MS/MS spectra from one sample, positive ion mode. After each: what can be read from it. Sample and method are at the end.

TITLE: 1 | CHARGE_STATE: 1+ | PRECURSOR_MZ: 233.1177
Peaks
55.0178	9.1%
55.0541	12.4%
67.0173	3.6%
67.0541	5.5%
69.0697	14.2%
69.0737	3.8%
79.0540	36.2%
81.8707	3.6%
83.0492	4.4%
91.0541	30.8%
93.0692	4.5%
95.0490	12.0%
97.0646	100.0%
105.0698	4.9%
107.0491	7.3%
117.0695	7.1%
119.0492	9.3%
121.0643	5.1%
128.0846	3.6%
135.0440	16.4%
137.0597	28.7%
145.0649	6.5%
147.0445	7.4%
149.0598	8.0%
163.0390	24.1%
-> The ion is C14H17O3+. tR 260 s.
Peaks: 55.0178: C3H3O+ | 55.0541: C4H7+ | 67.0541: C5H7+ | 69.0697: C5H9+ | 79.0540: C6H7+ | 83.0492: C5H7O+ | 91.0541: C7H7+ | 93.0692: C7H9+ | 95.0490: C6H7O+ | 97.0646: C6H9O+ | 105.0698: C8H9+ | 107.0491: C7H7O+ | 117.0695: C9H9+ | 119.0492: C8H7O+ | 121.0643: C8H9O+ | 135.0440: C8H7O2+ (loss of C6H10O) | 137.0597: C8H9O2+ (loss of C6H8O) | 145.0649: C10H9O+ (loss of C4H8O2) | 147.0445: C9H7O2+ (loss of C5H10O) | 149.0598: C9H9O2+ (loss of C5H8O) | 163.0390: C9H7O3+ (loss of C5H10)

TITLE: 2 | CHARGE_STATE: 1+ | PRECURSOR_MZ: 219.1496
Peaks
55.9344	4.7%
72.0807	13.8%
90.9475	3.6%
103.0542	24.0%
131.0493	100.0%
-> Ion C13H19N2O+, likely [M+H]+ of C13H18N2O; structure open. Class: Cinnamic acids and derivatives. tR 262 s.
Structure candidates for C13H18N2O [M+H]+, most likely first: 0.16 Cinnamoyl putrescin, NCCCCNC(=O)C=Cc1ccccc1 | 0.84 something else
Peaks: 72.0807: C4H10N+ | 103.0542: C8H7+ | 131.0493: C9H7O+ (loss of C4H12N2)

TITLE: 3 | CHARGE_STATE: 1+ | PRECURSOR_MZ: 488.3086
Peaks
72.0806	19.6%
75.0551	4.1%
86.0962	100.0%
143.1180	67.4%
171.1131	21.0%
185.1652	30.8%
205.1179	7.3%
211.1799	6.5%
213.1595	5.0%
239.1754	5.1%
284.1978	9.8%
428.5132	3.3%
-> Ion C22H42N5O7+, likely [M+H]+ of C22H41N5O7; structure open. Class: Carboxylic acids and derivatives. tR 263 s.
Peaks: 72.0806: C4H10N+ | 75.0551: C2H7N2O+ | 86.0962: C5H12N+ | 143.1180: C7H15N2O+ | 171.1131: C8H15N2O2+ | 185.1652: C10H21N2O+ | 205.1179: C8H17N2O4+ | 211.1799: C12H23N2O+ | 213.1595: C11H21N2O2+ | 239.1754: C13H23N2O2+

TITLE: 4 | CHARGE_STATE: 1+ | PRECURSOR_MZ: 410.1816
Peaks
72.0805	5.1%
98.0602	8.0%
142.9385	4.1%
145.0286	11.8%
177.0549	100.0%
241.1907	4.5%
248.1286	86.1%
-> Ion C20H28NO8+, likely [M+H]+ of C20H27NO8; structure open. tR 266 s.
Structure candidates for C20H27NO8 [M+H]+, most likely first: 0.23 COc1cc(C=CC(=O)N2CCCC2)ccc1OC1OC(CO)C(O)C(O)C1O (in silico) | 0.77 something else
Peaks: 72.0805: C4H10N+ | 98.0602: C5H8NO+ | 145.0286: C9H5O2+ | 177.0549: C10H9O3+ | 248.1286: C14H18NO3+

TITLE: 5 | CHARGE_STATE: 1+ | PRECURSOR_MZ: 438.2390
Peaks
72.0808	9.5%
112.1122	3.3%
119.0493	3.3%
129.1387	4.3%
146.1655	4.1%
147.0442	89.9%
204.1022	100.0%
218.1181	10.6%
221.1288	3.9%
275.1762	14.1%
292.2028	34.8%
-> C25H31N3O4, [M+H]+: Dicoumaroyl Spermidine or an isomer (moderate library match). c1cc(C=CC(=O)NCCCNCCCCNC(=O)C=Cc2ccc(O)cc2)ccc1O. Compound class: Benzenoids / Benzene and substituted derivatives. tR 268 s.
Peaks: 72.0808: C4H10N+ | 119.0493: C8H7O+ | 129.1387: C7H17N2+ | 146.1655: C7H20N3+ | 147.0442: C9H7O2+ | 204.1022: C12H14NO2+ | 221.1288: C12H17N2O2+

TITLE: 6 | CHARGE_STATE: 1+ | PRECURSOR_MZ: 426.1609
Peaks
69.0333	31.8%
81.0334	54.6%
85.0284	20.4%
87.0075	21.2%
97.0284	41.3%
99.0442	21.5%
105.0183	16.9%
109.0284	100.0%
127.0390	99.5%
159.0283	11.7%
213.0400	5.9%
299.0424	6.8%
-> Ion C16H28NO12+, likely [M+NH4]+ of C16H24O12; structure open. tR 270 s.
Peaks: 69.0333: C4H5O+ | 81.0334: C5H5O+ | 85.0284: C4H5O2+ | 87.0075: C3H3O3+ | 97.0284: C5H5O2+ | 99.0442: C5H7O2+ | 105.0183: C3H5O4+ | 109.0284: C6H5O2+ | 127.0390: C6H7O3+ | 159.0283: C6H7O5+ | 213.0400: C9H9O6+

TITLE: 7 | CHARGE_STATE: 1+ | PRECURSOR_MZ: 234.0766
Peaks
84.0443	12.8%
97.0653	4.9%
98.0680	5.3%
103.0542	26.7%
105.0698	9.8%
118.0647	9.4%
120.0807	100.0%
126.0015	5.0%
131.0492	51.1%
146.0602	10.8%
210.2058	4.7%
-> Best ion formula, uncertain: C12H12NO4+. tR 272 s.
Peaks: 84.0443: C4H6NO+ | 97.0653: C6H9O+ | 103.0542: C8H7+ | 105.0698: C8H9+ | 118.0647: C8H8N+ | 120.0807: C8H10N+ | 131.0492: C9H7O+ | 146.0602: C9H8NO+ (loss of C3H4O3)

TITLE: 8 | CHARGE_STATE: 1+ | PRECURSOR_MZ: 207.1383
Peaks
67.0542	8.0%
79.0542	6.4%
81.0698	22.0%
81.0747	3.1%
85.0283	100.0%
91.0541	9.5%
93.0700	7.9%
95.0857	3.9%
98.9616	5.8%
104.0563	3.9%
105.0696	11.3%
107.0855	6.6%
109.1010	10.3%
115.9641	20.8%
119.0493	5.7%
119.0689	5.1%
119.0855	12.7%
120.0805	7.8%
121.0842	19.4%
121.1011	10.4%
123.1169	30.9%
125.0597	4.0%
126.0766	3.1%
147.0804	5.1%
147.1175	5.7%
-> The ion is C13H19O2+. tR 273 s.
Peaks: 67.0542: C5H7+ | 79.0542: C6H7+ | 81.0698: C6H9+ | 85.0283: C4H5O2+ | 91.0541: C7H7+ | 93.0700: C7H9+ | 105.0696: C8H9+ | 107.0855: C8H11+ | 109.1010: C8H13+ (loss of C5H6O2) | 119.0493: C8H7O+ (loss of C5H12O) | 119.0855: C9H11+ (loss of C4H8O2) | 121.1011: C9H13+ (loss of C4H6O2) | 123.1169: C9H15+ (loss of C4H4O2) | 125.0597: C7H9O2+ (loss of C6H10) | 147.0804: C10H11O+ (loss of C3H8O) | 147.1175: C11H15+ (loss of C2H4O2)

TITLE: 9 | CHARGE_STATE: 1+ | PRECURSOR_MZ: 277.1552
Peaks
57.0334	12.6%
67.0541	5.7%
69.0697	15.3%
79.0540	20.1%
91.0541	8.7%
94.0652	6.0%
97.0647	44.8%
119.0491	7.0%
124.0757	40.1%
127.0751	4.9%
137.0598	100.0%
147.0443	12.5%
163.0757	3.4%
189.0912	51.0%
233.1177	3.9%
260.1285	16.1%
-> Best ion formula, uncertain: C15H21N2O3+. tR 273 s.
Peaks: 57.0334: C3H5O+ | 67.0541: C5H7+ | 69.0697: C5H9+ | 79.0540: C6H7+ | 91.0541: C7H7+ | 94.0652: C6H8N+ | 97.0647: C6H9O+ | 119.0491: C8H7O+ | 124.0757: C7H10NO+ | 127.0751: C7H11O2+ | 137.0598: C8H9O2+ | 147.0443: C9H7O2+ | 189.0912: C12H13O2+ (loss of C3H8N2O) | 260.1285: C15H18NO3+ (loss of NH3)

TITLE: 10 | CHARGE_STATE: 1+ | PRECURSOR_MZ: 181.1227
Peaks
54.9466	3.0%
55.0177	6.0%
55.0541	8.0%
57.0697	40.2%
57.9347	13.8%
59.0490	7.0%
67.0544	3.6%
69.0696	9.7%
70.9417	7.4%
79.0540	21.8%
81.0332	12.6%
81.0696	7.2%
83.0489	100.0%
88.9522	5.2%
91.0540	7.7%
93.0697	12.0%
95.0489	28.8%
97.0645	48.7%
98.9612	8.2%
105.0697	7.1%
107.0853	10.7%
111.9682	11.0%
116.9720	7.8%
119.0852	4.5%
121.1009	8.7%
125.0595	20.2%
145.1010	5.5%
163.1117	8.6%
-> Ion C11H17O2+, likely [M+H]+ of C11H16O2; structure open. tR 275 s.
Peaks: 55.0177: C3H3O+ | 55.0541: C4H7+ | 57.0697: C4H9+ | 59.0490: C3H7O+ | 69.0696: C5H9+ | 79.0540: C6H7+ | 81.0332: C5H5O+ | 81.0696: C6H9+ | 83.0489: C5H7O+ (loss of C6H10O) | 91.0540: C7H7+ (loss of C4H10O2) | 93.0697: C7H9+ (loss of C4H8O2) | 95.0489: C6H7O+ (loss of C5H10O) | 97.0645: C6H9O+ (loss of C5H8O) | 105.0697: C8H9+ (loss of C3H8O2) | 107.0853: C8H11+ (loss of C3H6O2) | 119.0852: C9H11+ (loss of C2H6O2) | 121.1009: C9H13+ (loss of C2H4O2) | 125.0595: C7H9O2+ (loss of C4H8) | 145.1010: C11H13+ (loss of 2 H2O) | 163.1117: C11H15O+ (loss of H2O)

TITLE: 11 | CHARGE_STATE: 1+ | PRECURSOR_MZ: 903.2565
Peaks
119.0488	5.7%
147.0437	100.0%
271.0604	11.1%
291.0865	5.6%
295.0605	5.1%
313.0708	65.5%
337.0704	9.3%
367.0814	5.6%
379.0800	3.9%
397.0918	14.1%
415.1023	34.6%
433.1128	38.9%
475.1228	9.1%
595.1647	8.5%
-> Ion C42H47O22+, likely [M+H]+ of C42H46O22; structure open. Class: Flavonoids. tR 284 s.
Peaks: 119.0488: C8H7O+ | 147.0437: C9H7O2+ | 271.0604: C15H11O5+ | 291.0865: C15H15O6+ | 295.0605: C17H11O5+ | 313.0708: C17H13O6+ | 337.0704: C19H13O6+ | 367.0814: C20H15O7+ | 397.0918: C21H17O8+ | 415.1023: C21H19O9+ | 433.1128: C21H21O10+ | 475.1228: C23H23O11+ | 595.1647: C27H31O15+

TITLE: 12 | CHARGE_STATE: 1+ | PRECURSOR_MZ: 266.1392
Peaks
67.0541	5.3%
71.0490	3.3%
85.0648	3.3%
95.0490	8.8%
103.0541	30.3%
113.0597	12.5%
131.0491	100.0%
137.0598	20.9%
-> Best ion formula, uncertain: C14H20NO4+. tR 286 s.
Peaks: 67.0541: C5H7+ | 95.0490: C6H7O+ | 103.0541: C8H7+ | 113.0597: C6H9O2+ | 131.0491: C9H7O+ | 137.0598: C8H9O2+

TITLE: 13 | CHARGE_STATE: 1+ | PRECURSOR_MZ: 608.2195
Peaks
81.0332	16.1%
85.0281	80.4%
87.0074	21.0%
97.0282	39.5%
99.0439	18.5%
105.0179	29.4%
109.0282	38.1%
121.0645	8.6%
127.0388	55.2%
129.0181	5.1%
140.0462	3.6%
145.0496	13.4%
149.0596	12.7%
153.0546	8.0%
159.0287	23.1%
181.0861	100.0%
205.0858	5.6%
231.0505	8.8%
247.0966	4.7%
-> Ion C25H38NO16+, likely [M+NH4]+ of C25H34O16; structure open. Class: Organooxygen compounds. tR 287 s.
Peaks: 81.0332: C5H5O+ | 85.0281: C4H5O2+ | 87.0074: C3H3O3+ | 97.0282: C5H5O2+ | 99.0439: C5H7O2+ | 105.0179: C3H5O4+ | 109.0282: C6H5O2+ | 121.0645: C8H9O+ | 127.0388: C6H7O3+ | 129.0181: C5H5O4+ | 145.0496: C6H9O4+ | 149.0596: C9H9O2+ | 153.0546: C8H9O3+ | 159.0287: C6H7O5+ | 181.0861: C10H13O3+ | 205.0858: C12H13O3+ | 231.0505: C9H11O7+ | 247.0966: C14H15O4+

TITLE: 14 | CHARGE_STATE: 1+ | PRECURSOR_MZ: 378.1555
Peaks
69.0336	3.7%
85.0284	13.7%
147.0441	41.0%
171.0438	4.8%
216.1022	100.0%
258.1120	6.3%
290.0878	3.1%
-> Best ion formula, uncertain: C19H24NO7+. tR 288 s.
Peaks: 85.0284: C4H5O2+ | 147.0441: C9H7O2+ | 171.0438: C11H7O2+ | 216.1022: C13H14NO2+ | 258.1120: C15H16NO3+

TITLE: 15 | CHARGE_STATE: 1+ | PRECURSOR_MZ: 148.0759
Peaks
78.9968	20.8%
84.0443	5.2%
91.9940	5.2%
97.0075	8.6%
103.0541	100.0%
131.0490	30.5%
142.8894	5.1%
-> The ion is C9H10NO+. Class: Cinnamic acids and derivatives. tR 297 s.
Peaks: 84.0443: C4H6NO+ (loss of C5H4) | 103.0541: C8H7+ (loss of CH3NO) | 131.0490: C9H7O+ (loss of NH3)

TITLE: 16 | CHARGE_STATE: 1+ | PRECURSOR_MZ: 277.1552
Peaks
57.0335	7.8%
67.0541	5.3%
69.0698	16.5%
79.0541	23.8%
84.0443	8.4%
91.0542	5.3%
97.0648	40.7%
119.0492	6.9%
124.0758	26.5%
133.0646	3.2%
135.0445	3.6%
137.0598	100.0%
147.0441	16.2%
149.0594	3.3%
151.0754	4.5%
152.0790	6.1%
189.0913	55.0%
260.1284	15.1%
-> Best ion formula, uncertain: C15H21N2O3+. tR 298 s.
Peaks: 57.0335: C3H5O+ | 67.0541: C5H7+ | 69.0698: C5H9+ | 79.0541: C6H7+ | 84.0443: C4H6NO+ | 91.0542: C7H7+ | 97.0648: C6H9O+ | 119.0492: C8H7O+ | 124.0758: C7H10NO+ | 137.0598: C8H9O2+ | 147.0441: C9H7O2+ | 151.0754: C9H11O2+ | 189.0913: C12H13O2+ (loss of C3H8N2O) | 260.1284: C15H18NO3+ (loss of NH3)

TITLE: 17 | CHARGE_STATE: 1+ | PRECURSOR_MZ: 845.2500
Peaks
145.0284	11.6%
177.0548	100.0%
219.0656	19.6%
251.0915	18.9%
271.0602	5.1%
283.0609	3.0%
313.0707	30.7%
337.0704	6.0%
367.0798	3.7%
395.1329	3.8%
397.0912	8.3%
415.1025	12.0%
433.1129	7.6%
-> The ion is C40H45O20+. Class: Flavonoids. tR 299 s.
Peaks: 145.0284: C9H5O2+ | 177.0548: C10H9O3+ | 219.0656: C12H11O4+ | 251.0915: C13H15O5+ | 271.0602: C15H11O5+ | 313.0707: C17H13O6+ | 337.0704: C19H13O6+ | 397.0912: C21H17O8+ | 415.1025: C21H19O9+ | 433.1129: C21H21O10+

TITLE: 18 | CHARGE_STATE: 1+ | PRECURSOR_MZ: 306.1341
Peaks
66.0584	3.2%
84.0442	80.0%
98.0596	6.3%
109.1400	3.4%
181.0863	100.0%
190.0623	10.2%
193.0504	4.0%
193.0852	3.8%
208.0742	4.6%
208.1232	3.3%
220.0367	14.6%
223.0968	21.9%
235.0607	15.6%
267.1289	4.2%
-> Ion C16H20NO5+, likely [M+H]+ of C16H19NO5; structure open. tR 310 s.
Structure candidates for C16H19NO5 [M+H]+, most likely first: 0.18 1-[3-(3,4,5-trimethoxyphenyl)propanoyl]-2H-pyrrol-5-one, COc1cc(CCC(=O)N2CC=CC2=O)cc(OC)c1OC | 0.82 something else
Peaks: 84.0442: C4H6NO+ | 98.0596: C5H8NO+ | 181.0863: C10H13O3+ | 190.0623: C11H10O3+• | 220.0367: C11H8O5+• | 223.0968: C12H15O4+ (loss of C4H5NO) | 235.0607: C12H11O5+ (loss of C4H9N)

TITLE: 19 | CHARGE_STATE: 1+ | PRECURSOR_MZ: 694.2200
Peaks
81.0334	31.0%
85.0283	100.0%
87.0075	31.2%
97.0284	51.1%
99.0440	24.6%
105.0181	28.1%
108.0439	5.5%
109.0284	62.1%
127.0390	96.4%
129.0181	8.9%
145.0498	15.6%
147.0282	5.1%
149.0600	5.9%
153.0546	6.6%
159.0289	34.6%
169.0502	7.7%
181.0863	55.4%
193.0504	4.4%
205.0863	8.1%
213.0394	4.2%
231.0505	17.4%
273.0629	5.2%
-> Ion C28H40NO19+, likely [M+NH4]+ of C28H36O19; structure open. Class: Organooxygen compounds. tR 311 s.
Peaks: 81.0334: C5H5O+ | 85.0283: C4H5O2+ | 87.0075: C3H3O3+ | 97.0284: C5H5O2+ | 99.0440: C5H7O2+ | 105.0181: C3H5O4+ | 109.0284: C6H5O2+ | 127.0390: C6H7O3+ | 129.0181: C5H5O4+ | 145.0498: C6H9O4+ | 147.0282: C5H7O5+ | 149.0600: C9H9O2+ | 153.0546: C8H9O3+ | 159.0289: C6H7O5+ | 169.0502: C8H9O4+ | 181.0863: C10H13O3+ | 205.0863: C12H13O3+ | 213.0394: C9H9O6+ | 231.0505: C9H11O7+

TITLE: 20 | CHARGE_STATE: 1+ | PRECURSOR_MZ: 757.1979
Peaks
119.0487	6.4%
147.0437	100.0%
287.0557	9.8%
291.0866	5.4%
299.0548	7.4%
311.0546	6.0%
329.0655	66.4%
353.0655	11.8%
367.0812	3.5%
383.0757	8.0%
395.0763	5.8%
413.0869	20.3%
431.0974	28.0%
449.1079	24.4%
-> Isoorientin 2''-[p-coumaroyl-(->6)-glucoside], O=C(C=Cc1ccc(O)cc1)OCC1OC(OC2C(c3c(O)cc4oc(-c5ccc(O)c(O)c5)cc(=O)c4c3O)OC(CO)C(O)C2O)C(O)C(O)C1O or a close isomer (C36H36O18, [M+H]+). Class: Flavonoids. tR 312 s.
Structure candidates for C36H36O18 [M+H]+, most likely first: 0.10 Isoorientin 2''-[p-coumaroyl-(->6)-glucoside], O=C(C=Cc1ccc(O)cc1)OCC1OC(OC2C(c3c(O)cc4oc(-c5ccc(O)c(O)c5)cc(=O)c4c3O)OC(CO)C(O)C2O)C(O)C(O)C1O | 0.07 O=C(C=Cc1ccc(O)cc1)OCC1OC(Oc2cc3oc(-c4ccc(O)c(O)c4)cc(=O)c3c(O)c2C2OC(CO)C(O)C(O)C2O)C(O)C(O)C1O (in silico) | 0.83 something else
Peaks: 119.0487: C8H7O+ | 147.0437: C9H7O2+ | 287.0557: C15H11O6+ | 291.0866: C15H15O6+ | 299.0548: C16H11O6+ | 311.0546: C17H11O6+ | 329.0655: C17H13O7+ | 353.0655: C19H13O7+ | 383.0757: C20H15O8+ | 395.0763: C21H15O8+ | 413.0869: C21H17O9+ | 431.0974: C21H19O10+ | 449.1079: C21H21O11+

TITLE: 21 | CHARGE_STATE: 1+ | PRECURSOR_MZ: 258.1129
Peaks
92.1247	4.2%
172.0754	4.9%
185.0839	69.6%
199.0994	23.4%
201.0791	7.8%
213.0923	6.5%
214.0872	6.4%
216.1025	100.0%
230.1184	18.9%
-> The ion is C15H16NO3+. tR 314 s.
Peaks: 172.0754: C11H10NO+ (loss of C4H6O2) | 185.0839: C12H11NO+• | 199.0994: C13H13NO+• | 216.1025: C13H14NO2+ (loss of C2H2O)

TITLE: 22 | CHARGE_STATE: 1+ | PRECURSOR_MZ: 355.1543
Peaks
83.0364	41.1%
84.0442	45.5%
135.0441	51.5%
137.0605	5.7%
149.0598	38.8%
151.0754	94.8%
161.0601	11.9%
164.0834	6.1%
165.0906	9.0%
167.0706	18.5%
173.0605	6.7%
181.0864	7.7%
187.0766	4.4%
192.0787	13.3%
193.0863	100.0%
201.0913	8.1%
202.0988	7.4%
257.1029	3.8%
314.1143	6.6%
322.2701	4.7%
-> The ion is C21H23O5+. tR 314 s.
Structure candidates, most likely first: 0.13 Futoquinol, C=CCC1=CC(OC)(C(C)=Cc2ccc3c(c2)OCO3)C(OC)=CC1=O as [M+H]+ | 0.03 C=CCc1cc(OC)c(OC(C)C(O)c2ccc3c(c2)OCO3)c(OC)c1 as [M+H-H2O]+ | 0.84 something else
Peaks: 135.0441: C8H7O2+ | 137.0605: C8H9O2+ | 149.0598: C9H9O2+ | 151.0754: C9H11O2+ | 161.0601: C10H9O2+ | 165.0906: C10H13O2+ | 167.0706: C9H11O3+ | 173.0605: C11H9O2+ | 181.0864: C10H13O3+ | 192.0787: C11H12O3+• | 193.0863: C11H13O3+ | 201.0913: C13H13O2+

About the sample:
Organism or sample type: Piper
Mass spectrometer: Orbitrap ID-X
Preparation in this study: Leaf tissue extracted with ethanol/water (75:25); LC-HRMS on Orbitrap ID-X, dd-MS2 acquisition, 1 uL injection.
Extract: ethanol/water 75:25
Method: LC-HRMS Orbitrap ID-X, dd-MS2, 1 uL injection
Material: leaf
Study: Piper Plants LC-HRMS Screening
